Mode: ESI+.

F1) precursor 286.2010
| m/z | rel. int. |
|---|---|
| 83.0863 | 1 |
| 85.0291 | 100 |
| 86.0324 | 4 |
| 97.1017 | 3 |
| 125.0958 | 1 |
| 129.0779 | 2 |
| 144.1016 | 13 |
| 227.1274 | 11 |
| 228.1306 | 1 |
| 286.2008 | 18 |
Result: Fragment formulas: 227.1274 C12H19O4+, 144.1016 C7H14NO2+, 85.0291 C4H5O2+. The ion is C15H28NO4+. Likely class: Fatty Acyls. (p = 1.00). It comes off at 3.6 min.

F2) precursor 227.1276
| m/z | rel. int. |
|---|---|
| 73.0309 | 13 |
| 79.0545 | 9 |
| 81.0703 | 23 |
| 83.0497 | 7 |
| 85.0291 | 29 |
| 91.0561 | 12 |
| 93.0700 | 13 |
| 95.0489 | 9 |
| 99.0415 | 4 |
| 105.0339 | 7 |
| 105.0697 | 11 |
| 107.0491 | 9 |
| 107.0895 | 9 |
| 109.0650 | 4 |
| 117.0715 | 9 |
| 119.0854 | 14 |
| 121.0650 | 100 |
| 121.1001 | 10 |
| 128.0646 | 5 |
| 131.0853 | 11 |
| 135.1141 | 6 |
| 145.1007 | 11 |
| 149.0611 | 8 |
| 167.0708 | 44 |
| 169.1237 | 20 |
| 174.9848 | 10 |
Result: Fragments: 167.0708 C9H11O3+, 121.0650 C8H9O+, 85.0291 C4H5O2+. Ion C12H19O4+, likely [M+H]+ of C12H18O4; structure open. (p = 0.98). It comes off at 3.7 min.

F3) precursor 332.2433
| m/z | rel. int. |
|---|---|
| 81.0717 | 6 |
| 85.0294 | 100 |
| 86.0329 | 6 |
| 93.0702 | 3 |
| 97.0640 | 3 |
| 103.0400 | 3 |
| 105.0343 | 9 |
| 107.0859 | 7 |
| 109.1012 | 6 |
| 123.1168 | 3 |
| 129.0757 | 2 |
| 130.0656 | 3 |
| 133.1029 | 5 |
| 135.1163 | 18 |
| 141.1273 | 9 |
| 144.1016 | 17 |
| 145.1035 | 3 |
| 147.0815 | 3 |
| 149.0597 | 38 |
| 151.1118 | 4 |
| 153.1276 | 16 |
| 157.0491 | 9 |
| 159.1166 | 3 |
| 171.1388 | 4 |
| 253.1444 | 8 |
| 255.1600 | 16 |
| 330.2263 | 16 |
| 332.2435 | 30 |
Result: Main product ions: 255.1600 C14H23O4+, 153.1276 C10H17O+, 149.0597 C9H9O2+, 144.1016 C7H14NO2+, 135.1163 C10H15+, 85.0294 C4H5O2+. CAR 10:0;O, C17H33NO5, [M+H]+; acylcarnitine by its class-specific fragments. It comes off at 3.7 min.

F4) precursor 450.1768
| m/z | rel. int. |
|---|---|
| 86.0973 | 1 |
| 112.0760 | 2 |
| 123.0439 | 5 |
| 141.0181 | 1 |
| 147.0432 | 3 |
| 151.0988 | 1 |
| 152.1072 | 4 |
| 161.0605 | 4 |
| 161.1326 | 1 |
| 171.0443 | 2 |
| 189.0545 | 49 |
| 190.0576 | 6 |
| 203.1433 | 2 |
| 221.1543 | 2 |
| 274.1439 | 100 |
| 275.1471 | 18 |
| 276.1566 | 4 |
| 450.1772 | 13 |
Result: Fragment formulas: 274.1439 C16H20NO3+, 189.0545 C11H9O3+, 123.0439 C7H7O2+. Ion C22H28NO9+, likely [M+H]+ of C22H27NO9; structure open. Likely class: Organooxygen compounds. (p = 0.98). It comes off at 3.7 min.
Possible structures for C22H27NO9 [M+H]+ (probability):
O=C(O)C1OC(Oc2cc(C=CC=CC(=O)N3CCCCC3)ccc2O)C(O)C(O)C1O (0.17)
O=C(O)C1OC(Oc2ccc(C=CC=CC(=O)N3CCCCC3)cc2O)C(O)C(O)C1O (in silico) (0.06)
not listed (0.77)

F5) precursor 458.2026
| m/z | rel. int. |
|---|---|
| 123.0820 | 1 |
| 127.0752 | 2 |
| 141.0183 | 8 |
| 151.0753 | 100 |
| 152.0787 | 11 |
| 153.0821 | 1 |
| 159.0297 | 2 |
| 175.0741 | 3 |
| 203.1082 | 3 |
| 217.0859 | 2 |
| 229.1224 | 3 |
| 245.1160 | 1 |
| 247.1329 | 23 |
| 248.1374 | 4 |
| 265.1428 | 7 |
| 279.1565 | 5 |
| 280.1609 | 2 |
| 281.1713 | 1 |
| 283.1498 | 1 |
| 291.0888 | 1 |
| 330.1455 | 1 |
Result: Peaks explained: 265.1428 C15H21O4+, 247.1329 C15H19O3+, 151.0753 C9H11O2+, 141.0183 C6H5O4+. Ion C21H32NO10+, likely [M+NH4]+ of C21H28O10; structure open. (p = 0.99). It comes off at 3.8 min.
Possible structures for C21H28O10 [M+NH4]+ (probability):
gamma-CEHC glucuronide, Cc1c(OC2OC(C(=O)O)C(O)C(O)C2O)cc2c(c1C)OC(C)(CCC(=O)O)CC2 (0.45)
not listed (0.55)

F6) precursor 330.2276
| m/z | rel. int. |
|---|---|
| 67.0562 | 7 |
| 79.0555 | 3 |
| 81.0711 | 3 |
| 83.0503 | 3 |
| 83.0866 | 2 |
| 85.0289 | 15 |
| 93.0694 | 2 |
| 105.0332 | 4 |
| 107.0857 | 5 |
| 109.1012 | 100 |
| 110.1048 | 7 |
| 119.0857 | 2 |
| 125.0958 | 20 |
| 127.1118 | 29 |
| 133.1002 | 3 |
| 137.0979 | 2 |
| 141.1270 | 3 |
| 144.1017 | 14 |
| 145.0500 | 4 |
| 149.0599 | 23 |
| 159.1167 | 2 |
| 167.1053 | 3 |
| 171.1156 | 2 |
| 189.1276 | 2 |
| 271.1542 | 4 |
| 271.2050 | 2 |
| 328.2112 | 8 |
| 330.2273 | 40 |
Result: Main product ions: 149.0599 C9H9O2+, 127.1118 C8H15O+, 109.1012 C8H13+. The ion is C17H32NO5+. (p = 0.91). It comes off at 3.8 min.

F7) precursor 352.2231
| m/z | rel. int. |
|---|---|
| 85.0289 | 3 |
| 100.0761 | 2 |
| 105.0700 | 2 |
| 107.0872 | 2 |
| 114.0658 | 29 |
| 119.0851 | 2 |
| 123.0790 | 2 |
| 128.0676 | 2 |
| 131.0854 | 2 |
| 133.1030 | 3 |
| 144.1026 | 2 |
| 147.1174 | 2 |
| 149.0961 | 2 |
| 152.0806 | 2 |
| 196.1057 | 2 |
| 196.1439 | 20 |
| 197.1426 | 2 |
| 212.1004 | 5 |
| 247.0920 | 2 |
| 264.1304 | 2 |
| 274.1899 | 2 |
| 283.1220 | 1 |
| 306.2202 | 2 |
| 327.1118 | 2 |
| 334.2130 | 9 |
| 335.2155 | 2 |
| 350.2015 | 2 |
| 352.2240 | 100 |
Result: Tentative composition C18H30N3O4+. (p = 0.55). It comes off at 3.8 min.

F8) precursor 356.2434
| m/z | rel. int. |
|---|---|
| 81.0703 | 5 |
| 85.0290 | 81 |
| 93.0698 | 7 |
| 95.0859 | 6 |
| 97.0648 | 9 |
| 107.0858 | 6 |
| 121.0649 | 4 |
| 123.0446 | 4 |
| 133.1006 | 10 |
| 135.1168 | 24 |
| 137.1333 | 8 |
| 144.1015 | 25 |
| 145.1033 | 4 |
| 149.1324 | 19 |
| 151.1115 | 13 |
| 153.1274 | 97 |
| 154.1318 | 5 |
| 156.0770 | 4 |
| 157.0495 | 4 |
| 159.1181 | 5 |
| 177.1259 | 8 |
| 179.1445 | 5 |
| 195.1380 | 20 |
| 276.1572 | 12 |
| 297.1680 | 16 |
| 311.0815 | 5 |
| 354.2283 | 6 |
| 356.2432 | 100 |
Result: acylcarnitine; CAR 12:2;O; C19H33NO5; [M+H]+. It comes off at 3.9 min.

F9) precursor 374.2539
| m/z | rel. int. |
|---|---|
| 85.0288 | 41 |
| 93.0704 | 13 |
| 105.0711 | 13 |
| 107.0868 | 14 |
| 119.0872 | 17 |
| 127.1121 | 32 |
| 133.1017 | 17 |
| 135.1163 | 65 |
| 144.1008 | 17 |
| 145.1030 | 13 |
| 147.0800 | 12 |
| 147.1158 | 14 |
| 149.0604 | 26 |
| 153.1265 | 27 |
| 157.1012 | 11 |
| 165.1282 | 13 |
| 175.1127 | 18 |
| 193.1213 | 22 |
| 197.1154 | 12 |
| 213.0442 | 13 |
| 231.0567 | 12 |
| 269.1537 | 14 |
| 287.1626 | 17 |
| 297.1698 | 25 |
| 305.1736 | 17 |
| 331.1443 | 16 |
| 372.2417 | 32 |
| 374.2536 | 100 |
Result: Fragments: 297.1698 C16H25O5+, 153.1265 C10H17O+, 149.0604 C9H9O2+, 135.1163 C10H15+, 127.1121 C8H15O+, 85.0288 C4H5O2+. [M+H]+ of CAR 12:1;O2, C19H35NO6 (rule-based lipid annotation). It comes off at 3.9 min.

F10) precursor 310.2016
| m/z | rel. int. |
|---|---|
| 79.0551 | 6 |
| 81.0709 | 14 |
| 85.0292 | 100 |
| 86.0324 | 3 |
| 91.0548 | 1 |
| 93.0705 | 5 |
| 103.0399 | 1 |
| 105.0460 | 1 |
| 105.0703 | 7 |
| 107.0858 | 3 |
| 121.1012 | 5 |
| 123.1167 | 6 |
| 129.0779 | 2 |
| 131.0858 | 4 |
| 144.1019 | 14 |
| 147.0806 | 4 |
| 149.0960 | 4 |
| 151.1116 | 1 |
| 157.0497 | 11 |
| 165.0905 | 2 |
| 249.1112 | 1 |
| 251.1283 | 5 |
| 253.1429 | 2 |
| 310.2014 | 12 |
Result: Peaks explained: 157.0497 C7H9O4+, 144.1019 C7H14NO2+, 123.1167 C9H15+, 105.0703 C8H9+, 85.0292 C4H5O2+, 79.0551 C6H7+. Fragments are those of a acylcarnitine. Mass fits CAR 10:3, C17H27NO4, as [M+H]+. It comes off at 3.9 min.

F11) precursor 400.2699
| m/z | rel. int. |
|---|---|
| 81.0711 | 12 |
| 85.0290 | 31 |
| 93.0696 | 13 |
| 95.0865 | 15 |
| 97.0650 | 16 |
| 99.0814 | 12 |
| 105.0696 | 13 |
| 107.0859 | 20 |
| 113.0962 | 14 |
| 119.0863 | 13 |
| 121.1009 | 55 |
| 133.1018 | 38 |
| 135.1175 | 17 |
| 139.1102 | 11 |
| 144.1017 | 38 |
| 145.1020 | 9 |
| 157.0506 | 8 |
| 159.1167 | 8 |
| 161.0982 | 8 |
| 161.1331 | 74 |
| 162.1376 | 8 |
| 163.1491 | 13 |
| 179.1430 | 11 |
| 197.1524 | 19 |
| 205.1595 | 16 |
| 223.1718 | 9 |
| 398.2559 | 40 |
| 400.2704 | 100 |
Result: Peaks explained: 161.1331 C12H17+, 121.1009 C9H13+. acylcarnitine; CAR 14:2;O2; C21H37NO6; [M+H]+. Only the carbons, unsaturation and extra oxygens of the chain are known. It comes off at 4.0 min.

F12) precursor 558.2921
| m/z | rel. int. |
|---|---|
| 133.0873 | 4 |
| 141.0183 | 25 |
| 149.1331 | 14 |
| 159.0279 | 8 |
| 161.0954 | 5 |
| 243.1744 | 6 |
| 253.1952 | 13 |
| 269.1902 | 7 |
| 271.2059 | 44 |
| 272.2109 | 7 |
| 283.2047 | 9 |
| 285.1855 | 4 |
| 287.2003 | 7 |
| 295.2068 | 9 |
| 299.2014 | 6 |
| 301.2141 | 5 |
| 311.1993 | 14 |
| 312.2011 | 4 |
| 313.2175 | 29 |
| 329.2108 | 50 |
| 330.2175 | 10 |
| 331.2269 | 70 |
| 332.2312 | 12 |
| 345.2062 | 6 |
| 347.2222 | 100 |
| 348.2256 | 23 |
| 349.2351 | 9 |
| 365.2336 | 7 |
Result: Peaks explained: 347.2222 C21H31O4+, 331.2269 C21H31O3+, 329.2108 C21H29O3+, 313.2175 C21H29O2+, 271.2059 C19H27O+, 141.0183 C6H5O4+. Ion C27H44NO11+, likely [M+NH4]+ of C27H40O11; structure open. Likely class: Steroids and steroid derivatives. (p = 0.95). It comes off at 4.0 min.
Possible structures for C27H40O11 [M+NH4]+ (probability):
CC12CCC(OC3OC(C(=O)O)C(O)C(O)C3O)CC1CCC1C2C(=O)CC2(C)C1CCC2(O)C(=O)CO (0.19)
CC12CCC(O)CC1CCC1C2C(=O)CC2(C)C1CCC2(O)C(=O)COC1OC(C(=O)O)C(O)C(O)C1O (0.19)
Tetrahydroaldosterone-3-glucuronide, CC12CCC(OC3OC(C(=O)O)C(O)C(O)C3O)CC1CCC1C2C2CC3(C(O)O2)C(C(=O)CO)CCC13 (0.03)
not listed (0.59)

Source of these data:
Organism or sample type: Homo sapiens
Instrument: impact
Method: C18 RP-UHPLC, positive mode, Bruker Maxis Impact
Clinical group: type 1 diabetes
Material: Urine
Data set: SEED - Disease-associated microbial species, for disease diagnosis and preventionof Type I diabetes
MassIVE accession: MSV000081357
